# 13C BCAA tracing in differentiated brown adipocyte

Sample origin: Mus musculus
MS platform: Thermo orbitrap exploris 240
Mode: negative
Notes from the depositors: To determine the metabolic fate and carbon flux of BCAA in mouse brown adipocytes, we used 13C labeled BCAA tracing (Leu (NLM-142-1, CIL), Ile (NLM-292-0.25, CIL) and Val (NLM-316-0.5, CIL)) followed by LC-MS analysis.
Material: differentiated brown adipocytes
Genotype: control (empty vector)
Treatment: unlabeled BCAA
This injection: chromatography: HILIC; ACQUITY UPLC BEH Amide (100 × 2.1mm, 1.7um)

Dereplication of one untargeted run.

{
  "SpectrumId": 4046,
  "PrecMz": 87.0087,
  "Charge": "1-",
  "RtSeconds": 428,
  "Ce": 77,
  "peaks": [[41.0033,8,"C2HO- loss of CH2O2"],[43.9183,2],[59.0139,4,"C2H3O2- loss of CO"],[87.0088,100,"C3H3O3- precursor"]]
}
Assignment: Composition C3H3O3-; not identified further. May be an in-source fragment. Confidence 1.00.

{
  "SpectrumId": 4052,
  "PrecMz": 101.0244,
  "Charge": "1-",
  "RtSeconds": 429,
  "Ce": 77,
  "peaks": [[41.0033,7,"C2HO- loss of C2H4O2"],[57.0346,100,"C3H5O- loss of CO2"],[101.0245,31,"C4H5O3- precursor"]]
}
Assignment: Composition C4H5O3-; not identified further. Confidence 1.00.

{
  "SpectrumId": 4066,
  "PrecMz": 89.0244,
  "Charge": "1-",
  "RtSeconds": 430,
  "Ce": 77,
  "peaks": [[41.0033,3,"C2HO- loss of CH4O2"],[43.0189,16,"C2H3O- loss of CH2O2"],[44.9983,1],[59.0139,1,"C2H3O2- loss of CH2O"],[71.0139,1,"C3H3O2- loss of H2O"],[87.0088,1],[89.0244,100,"C3H5O3- precursor"]]
}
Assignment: Composition C3H5O3-; not identified further. Confidence 1.00.

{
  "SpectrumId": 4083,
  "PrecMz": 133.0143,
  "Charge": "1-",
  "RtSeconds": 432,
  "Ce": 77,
  "peaks": [[43.0189,6,"C2H3O- loss of C2H2O4"],[71.0139,45,"C3H3O2- loss of CH2O3"],[72.9932,12,"C2HO3- loss of C2H4O2"],[89.0245,7,"C3H5O3- loss of CO2"],[115.0038,100,"C4H3O4- loss of H2O"],[133.0144,59,"C4H5O5- precursor"]]
}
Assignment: C4H6O5, seen as [M-H]-. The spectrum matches Malic acid, O=C(O)CC(O)C(=O)O (MSI level 2).

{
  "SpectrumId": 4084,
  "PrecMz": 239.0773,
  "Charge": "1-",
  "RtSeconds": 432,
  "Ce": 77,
  "peaks": [[59.0139,100,"C2H3O2-"],[87.0088,15,"C3H3O3-"],[99.0091,4],[114.9365,3],[116.9349,3],[117.0196,4],[140.9847,9],[140.9920,3],[161.0457,19,"C6H9O5- loss of C2H6O3"],[179.0561,74,"C6H11O6- loss of C2H4O2"]]
}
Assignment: Composition C8H15O8-; not identified further. Class: Organooxygen compounds. Confidence 1.00.

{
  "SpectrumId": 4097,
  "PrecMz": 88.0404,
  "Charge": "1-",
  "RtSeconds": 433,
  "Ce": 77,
  "peaks": [[41.0033,3,"C2HO- loss of CH5NO"],[43.0190,12,"C2H3O- loss of CH3NO"],[54.0804,1],[59.0139,3,"C2H3O2- loss of CH3N"],[62.0567,1],[71.0140,1,"C3H3O2- loss of NH3"],[88.0404,100,"C3H6NO2- precursor"]]
}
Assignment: Composition C3H6NO2-; not identified further. May be an in-source fragment. Confidence 1.00.

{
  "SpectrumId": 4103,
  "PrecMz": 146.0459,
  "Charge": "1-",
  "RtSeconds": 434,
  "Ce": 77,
  "peaks": [[102.0561,100,"C4H8NO2- loss of CO2"],[118.0299,3],[128.0355,50,"C5H6NO3- loss of H2O"],[146.0461,47,"C5H8NO4- precursor"]]
}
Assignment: Composition C5H8NO4-; not identified further. Class: Carboxylic acids and derivatives. Confidence 1.00.

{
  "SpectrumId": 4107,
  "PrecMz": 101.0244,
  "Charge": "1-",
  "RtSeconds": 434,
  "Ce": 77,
  "peaks": [[41.0034,8,"C2HO- loss of C2H4O2"],[55.0191,4],[56.9959,5],[57.0346,100,"C3H5O- loss of CO2"],[59.0140,6,"C2H3O2- loss of C2H2O"],[71.0140,11,"C3H3O2- loss of CH2O"],[73.0296,6,"C3H5O2- loss of CO"],[101.0245,49,"C4H5O3- precursor"]]
}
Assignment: Composition C4H5O3-; not identified further. Confidence 1.00.

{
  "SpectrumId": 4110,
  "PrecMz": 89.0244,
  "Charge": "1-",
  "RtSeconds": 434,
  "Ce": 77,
  "peaks": [[41.0033,3,"C2HO- loss of CH4O2"],[43.0189,15,"C2H3O- loss of CH2O2"],[59.0138,2,"C2H3O2- loss of CH2O"],[71.0139,1,"C3H3O2- loss of H2O"],[87.0088,1],[89.0244,100,"C3H5O3- precursor"]]
}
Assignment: Composition C3H5O3-; not identified further. Confidence 1.00.

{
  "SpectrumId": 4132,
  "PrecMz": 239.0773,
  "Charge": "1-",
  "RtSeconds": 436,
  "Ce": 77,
  "peaks": [[59.0139,100,"C2H3O2-"],[61.9884,39],[71.0140,4,"C3H3O2-"],[87.0088,12,"C3H3O3-"],[125.0245,3],[140.9847,8],[140.9918,4],[154.0123,3],[161.0458,16,"C6H9O5- loss of C2H6O3"],[179.0562,72,"C6H11O6- loss of C2H4O2"]]
}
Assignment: Composition C8H15O8-; not identified further. Confidence 1.00.

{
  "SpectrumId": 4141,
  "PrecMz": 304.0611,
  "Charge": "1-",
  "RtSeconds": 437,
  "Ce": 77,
  "peaks": [[59.0139,29,"C2H3O2-"],[74.0247,99,"C2H4NO2-"],[82.0299,49,"C4H4NO-"],[87.0565,33,"C3H7N2O-"],[99.0565,36,"C4H7N2O-"],[100.0041,30,"C3H2NO3-"],[105.9968,26,"C2H4NO2S-"],[113.0359,39,"C4H5N2O2-"],[115.0041,31,"C4H3O4-"],[125.0360,25,"C5H5N2O2-"],[128.0354,100,"C5H6NO3-"],[133.0144,79,"C4H5O5-"],[143.0466,30,"C5H7N2O3-"],[151.0513,23,"C7H7N2O2-"],[153.0672,24,"C7H9N2O2-"],[175.0184,25,"C5H7N2O3S-"],[182.0937,29,"C8H12N3O2-"],[226.0834,28,"C9H12N3O4- loss of CH2O2S"]]
}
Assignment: C10H14N3O6S-; most likely C10H15N3O6S as [M-H]-. No structure assigned. Confidence 0.96.

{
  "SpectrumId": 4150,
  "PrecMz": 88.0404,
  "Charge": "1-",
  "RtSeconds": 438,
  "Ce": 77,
  "peaks": [[41.0033,3,"C2HO- loss of CH5NO"],[43.0189,8,"C2H3O- loss of CH3NO"],[57.0482,1],[59.0140,1,"C2H3O2- loss of CH3N"],[71.0140,1,"C3H3O2- loss of NH3"],[88.0404,100,"C3H6NO2- precursor"]]
}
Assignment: Composition C3H6NO2-; not identified further. May be an in-source fragment. Confidence 1.00.

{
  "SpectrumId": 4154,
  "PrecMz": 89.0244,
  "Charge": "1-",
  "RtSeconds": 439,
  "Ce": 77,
  "peaks": [[41.0033,3,"C2HO- loss of CH4O2"],[43.0189,15,"C2H3O- loss of CH2O2"],[59.0138,1,"C2H3O2- loss of CH2O"],[71.0140,1,"C3H3O2- loss of H2O"],[87.0089,1],[89.0244,100,"C3H5O3- precursor"]]
}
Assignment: Composition C3H5O3-; not identified further. Confidence 1.00.

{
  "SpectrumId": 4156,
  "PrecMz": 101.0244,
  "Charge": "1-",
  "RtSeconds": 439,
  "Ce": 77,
  "peaks": [[41.0033,6,"C2HO- loss of C2H4O2"],[57.0346,100,"C3H5O- loss of CO2"],[71.0140,6,"C3H3O2- loss of CH2O"],[73.0296,4,"C3H5O2- loss of CO"],[101.0245,37,"C4H5O3- precursor"]]
}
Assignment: Composition C4H5O3-; not identified further. Confidence 1.00.

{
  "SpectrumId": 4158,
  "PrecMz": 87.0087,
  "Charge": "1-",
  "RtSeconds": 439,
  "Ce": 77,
  "peaks": [[41.0033,6,"C2HO- loss of CH2O2"],[43.0190,7,"C2H3O- loss of CO2"],[54.9059,5],[87.0088,100,"C3H3O3- precursor"]]
}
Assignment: Composition C3H3O3-; not identified further. Confidence 1.00.

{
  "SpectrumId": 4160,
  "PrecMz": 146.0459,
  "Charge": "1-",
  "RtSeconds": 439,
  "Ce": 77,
  "peaks": [[41.9985,6,"CNO-"],[61.9884,33],[102.0561,100,"C4H8NO2- loss of CO2"],[118.0301,10],[128.0355,43,"C5H6NO3- loss of H2O"],[129.0197,4,"C5H5O4- loss of NH3"],[146.0460,41,"C5H8NO4- precursor"]]
}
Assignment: Composition C5H8NO4-; not identified further. Class: Carboxylic acids and derivatives. Confidence 1.00.

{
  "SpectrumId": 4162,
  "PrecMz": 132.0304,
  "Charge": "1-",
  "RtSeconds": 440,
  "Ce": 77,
  "peaks": [[43.0189,5,"C2H3O- loss of C2H3NO3"],[71.0139,46,"C3H3O2- loss of CH3NO2"],[72.9931,10,"C2HO3- loss of C2H5NO"],[88.0404,32,"C3H6NO2- loss of CO2"],[89.0244,7,"C3H5O3- loss of HNCO"],[115.0037,100,"C4H3O4- loss of NH3"],[132.0303,23,"C4H6NO4- precursor"]]
}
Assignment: Composition C4H6NO4-; not identified further. Class: Carboxylic acids and derivatives. Confidence 1.00.

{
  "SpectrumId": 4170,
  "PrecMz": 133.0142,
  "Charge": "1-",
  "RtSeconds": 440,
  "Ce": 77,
  "peaks": [[43.0189,7,"C2H3O- loss of C2H2O4"],[71.0139,41,"C3H3O2- loss of CH2O3"],[72.9932,11,"C2HO3- loss of C2H4O2"],[89.0244,7,"C3H5O3- loss of CO2"],[115.0038,100,"C4H3O4- loss of H2O"],[133.0144,59,"C4H5O5- precursor"]]
}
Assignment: Putatively Malic acid (C4H6O5, [M-H]-): O=C(O)CC(O)C(=O)O

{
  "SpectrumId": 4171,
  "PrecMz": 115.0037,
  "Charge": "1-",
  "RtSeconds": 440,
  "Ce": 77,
  "peaks": [[71.0139,100,"C3H3O2- loss of CO2"],[115.0038,25,"C4H3O4- precursor"]]
}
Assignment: Composition C4H3O4-; not identified further. Confidence 1.00.

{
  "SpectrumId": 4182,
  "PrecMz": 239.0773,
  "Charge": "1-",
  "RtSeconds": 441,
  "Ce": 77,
  "peaks": [[59.0139,100,"C2H3O2-"],[61.9884,55],[71.0140,3],[78.9593,4],[87.0088,11,"C3H3O3-"],[117.0192,5,"C4H5O4-"],[140.9845,6],[154.0123,7],[154.0623,13],[161.0454,12,"C6H9O5- loss of C2H6O3"],[179.0562,78,"C6H11O6- loss of C2H4O2"]]
}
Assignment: Composition C8H15O8-; not identified further. Confidence 1.00.

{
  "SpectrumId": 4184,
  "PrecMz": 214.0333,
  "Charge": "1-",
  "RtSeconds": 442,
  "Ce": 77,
  "peaks": [[71.0138,3],[78.9592,4],[88.0405,28,"C3H6NO2-"],[114.9365,4],[115.0038,8,"C4H3O4- loss of C2H6NNaO2"],[132.0303,100,"C4H6NO4- loss of C2H3NaO2"],[154.0125,6,"C4H5NNaO4- loss of C2H4O2"]]
}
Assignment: Composition C6H9NNaO6-; not identified further. Another ion of the same compound would help confirm this. Confidence 0.98.

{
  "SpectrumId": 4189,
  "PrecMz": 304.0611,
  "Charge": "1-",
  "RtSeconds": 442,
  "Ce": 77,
  "peaks": [[59.0140,44,"C2H3O2-"],[74.0248,94,"C2H4NO2-"],[78.9591,27],[82.0299,31,"C4H4NO-"],[87.0566,20,"C3H7N2O-"],[97.0410,41,"C4H5N2O-"],[99.0565,43,"C4H7N2O-"],[100.0042,30,"C3H2NO3-"],[113.0359,47,"C4H5N2O2-"],[128.0353,100,"C5H6NO3-"],[133.0145,21,"C4H5O5-"],[143.0464,31,"C5H7N2O3-"],[153.0674,31,"C7H9N2O2-"],[154.0124,26],[169.0623,21,"C7H9N2O3-"],[175.0185,32,"C5H7N2O3S-"],[182.0936,33,"C8H12N3O2-"],[226.0837,39,"C9H12N3O4- loss of CH2O2S"]]
}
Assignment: C10H14N3O6S-; most likely C10H15N3O6S as [M-H]-. No structure assigned. Confidence 0.96.

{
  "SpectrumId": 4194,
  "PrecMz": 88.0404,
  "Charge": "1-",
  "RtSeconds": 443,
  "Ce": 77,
  "peaks": [[41.0033,2,"C2HO- loss of CH5NO"],[41.0332,1],[43.0189,9,"C2H3O- loss of CH3NO"],[60.9931,4],[88.0404,100,"C3H6NO2- precursor"]]
}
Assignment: Composition C3H6NO2-; not identified further. May be an in-source fragment. Confidence 0.99.

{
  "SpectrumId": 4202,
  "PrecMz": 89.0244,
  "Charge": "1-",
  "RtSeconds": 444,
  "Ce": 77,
  "peaks": [[41.0033,3,"C2HO- loss of CH4O2"],[43.0189,15,"C2H3O- loss of CH2O2"],[59.0139,1,"C2H3O2- loss of CH2O"],[60.9931,4,"CHO3- loss of C2H4"],[71.0139,1,"C3H3O2- loss of H2O"],[87.0088,1],[89.0244,100,"C3H5O3- precursor"]]
}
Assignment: Composition C3H5O3-; not identified further. Confidence 1.00.

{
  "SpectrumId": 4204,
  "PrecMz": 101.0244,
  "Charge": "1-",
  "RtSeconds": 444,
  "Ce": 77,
  "peaks": [[41.0033,9,"C2HO- loss of C2H4O2"],[55.0190,4],[57.0346,100,"C3H5O- loss of CO2"],[59.0139,5,"C2H3O2- loss of C2H2O"],[71.0140,5,"C3H3O2- loss of CH2O"],[73.0297,5,"C3H5O2- loss of CO"],[101.0244,37]]
}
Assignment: Composition C4H5O3-; not identified further. Confidence 1.00.

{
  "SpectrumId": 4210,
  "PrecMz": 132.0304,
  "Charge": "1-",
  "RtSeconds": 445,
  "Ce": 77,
  "peaks": [[43.0189,4,"C2H3O- loss of C2H3NO3"],[71.0139,45,"C3H3O2- loss of CH3NO2"],[72.9931,11,"C2HO3- loss of C2H5NO"],[88.0404,37,"C3H6NO2- loss of CO2"],[89.0244,7,"C3H5O3- loss of HNCO"],[115.0037,100,"C4H3O4- loss of NH3"],[132.0303,24,"C4H6NO4- precursor"]]
}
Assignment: Composition C4H6NO4-; not identified further. Confidence 1.00.

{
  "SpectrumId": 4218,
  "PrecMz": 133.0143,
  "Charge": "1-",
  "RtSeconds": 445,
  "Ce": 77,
  "peaks": [[43.0189,6,"C2H3O- loss of C2H2O4"],[71.0139,46,"C3H3O2- loss of CH2O3"],[72.9931,13,"C2HO3- loss of C2H4O2"],[89.0244,7,"C3H5O3- loss of CO2"],[115.0037,100,"C4H3O4- loss of H2O"],[133.0143,57,"C4H5O5- precursor"]]
}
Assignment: Neutral formula C4H6O5 ([M-H]-); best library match Malic acid, SMILES OC(CC(=O)O)C(=O)O. Co-elutes with 4189, which gives this ion as a fragment: possibly formed in the source.

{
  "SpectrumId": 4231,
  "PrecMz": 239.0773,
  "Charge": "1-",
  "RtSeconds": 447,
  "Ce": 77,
  "peaks": [[59.0138,100,"C2H3O2-"],[61.9883,39],[71.0139,7,"C3H3O2-"],[76.9702,9],[78.9591,6],[87.0090,12,"C3H3O3-"],[93.0460,4],[116.9286,3],[117.0196,4],[140.9847,5],[143.8904,13],[154.0123,4],[154.0623,22],[160.8928,18],[161.0456,16,"C6H9O5- loss of C2H6O3"],[161.8941,6],[175.8797,6],[179.0561,73,"C6H11O6- loss of C2H4O2"]]
}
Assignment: Composition C8H15O8-; not identified further. Confidence 1.00.

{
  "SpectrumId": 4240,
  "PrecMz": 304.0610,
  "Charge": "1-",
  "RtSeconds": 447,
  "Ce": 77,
  "peaks": [[59.0139,13,"C2H3O2-"],[74.0248,34,"C2H4NO2-"],[78.9592,13],[82.0299,27,"C4H4NO-"],[97.0409,36,"C4H5N2O-"],[99.0565,19,"C4H7N2O-"],[100.0041,13,"C3H2NO3-"],[105.9971,21,"C2H4NO2S-"],[113.0358,29,"C4H5N2O2-"],[128.0354,100,"C5H6NO3-"],[143.0465,22,"C5H7N2O3-"],[153.0671,19,"C7H9N2O2-"],[160.0074,17,"C5H6NO3S-"],[169.0612,12,"C7H9N2O3-"],[175.0182,30,"C5H7N2O3S-"],[179.0463,14,"C8H7N2O3-"],[182.0938,18,"C8H12N3O2-"],[226.0840,15,"C9H12N3O4- loss of CH2O2S"]]
}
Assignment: Ion formula probably C10H14N3O6S-. Confidence 0.85.
